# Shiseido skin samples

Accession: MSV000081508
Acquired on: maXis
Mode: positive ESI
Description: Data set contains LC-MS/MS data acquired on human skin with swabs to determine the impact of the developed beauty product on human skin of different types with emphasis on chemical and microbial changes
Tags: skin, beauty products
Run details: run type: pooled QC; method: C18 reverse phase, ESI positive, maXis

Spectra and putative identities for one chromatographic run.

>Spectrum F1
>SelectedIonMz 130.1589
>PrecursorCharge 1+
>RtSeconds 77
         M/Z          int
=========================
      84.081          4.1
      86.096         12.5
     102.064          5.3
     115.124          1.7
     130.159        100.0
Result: Ion formula C8H20N+; adduct and structure open. Likely class: Organonitrogen compounds.

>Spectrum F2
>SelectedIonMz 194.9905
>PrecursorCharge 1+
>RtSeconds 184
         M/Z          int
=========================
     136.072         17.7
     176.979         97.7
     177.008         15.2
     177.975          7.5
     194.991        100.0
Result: Likely formula C6H4O6 ([M+Na]+, ion C6H4NaO6+).
Ranked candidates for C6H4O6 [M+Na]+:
  Tetrahydroxyquinone, O=C1C(O)=C(O)C(=O)C(O)=C1O (22%)
  3,5-dihydroxy-4-oxo-4H-pyran-2-carboxylic acid, O=C(O)c1occ(O)c(=O)c1O (9%)
  4-hydroxyfuran-2,3-dicarboxylic acid, O=C(O)c1occ(O)c1C(=O)O (7%)
  3-hydroxyfuran-2,4-dicarboxylic acid, O=C(O)c1coc(C(=O)O)c1O (in silico) (3%)
  something else (59%)

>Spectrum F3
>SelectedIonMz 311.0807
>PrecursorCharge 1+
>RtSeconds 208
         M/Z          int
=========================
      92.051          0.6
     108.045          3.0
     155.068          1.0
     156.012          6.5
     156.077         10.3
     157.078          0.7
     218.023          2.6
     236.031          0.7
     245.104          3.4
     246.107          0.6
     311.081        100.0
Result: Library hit: Sulfadimethoxine; C12H14N4O4S; [M+H]+; O(C)c1nc(NS(=O)(=O)c2ccc(N)cc2)cc(OC)n1.

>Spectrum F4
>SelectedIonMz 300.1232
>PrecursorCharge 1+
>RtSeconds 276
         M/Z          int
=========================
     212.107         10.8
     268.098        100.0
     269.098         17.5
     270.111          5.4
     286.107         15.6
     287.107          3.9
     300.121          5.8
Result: Likely formula C17H17NO4 ([M+H]+, ion C17H18NO4+).
Ranked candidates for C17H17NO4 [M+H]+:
  COC(=O)c1cc2cc3c4c(c2oc1=O)CCCN4CCC3 (in silico) (20%)
  something else (80%)

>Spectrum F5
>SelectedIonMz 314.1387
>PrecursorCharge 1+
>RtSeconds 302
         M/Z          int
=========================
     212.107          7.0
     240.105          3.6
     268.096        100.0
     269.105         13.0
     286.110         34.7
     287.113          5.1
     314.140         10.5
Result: [M+H]+ of C18H19NO4: Coumarin 314, CCOC(=O)c1cc2cc3c4c(c2oc1=O)CCCN4CCC3. Likely class: Coumarins and derivatives.
Ranked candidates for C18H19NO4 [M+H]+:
  Coumarin 314, CCOC(=O)c1cc2cc3c4c(c2oc1=O)CCCN4CCC3 (92%)
  something else (8%)

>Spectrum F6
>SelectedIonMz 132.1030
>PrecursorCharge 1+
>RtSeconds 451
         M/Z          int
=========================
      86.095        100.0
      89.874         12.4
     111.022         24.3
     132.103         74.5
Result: Likely formula C6H13NO2 ([M+H]+, ion C6H14NO2+). Likely class: Carboxylic acids and derivatives.
Ranked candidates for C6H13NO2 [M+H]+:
  Isoleucine, CCC(C)C(N)C(=O)O (27%)
  Leucine, CC(C)CC(N)C(=O)O (5%)
  something else (68%)
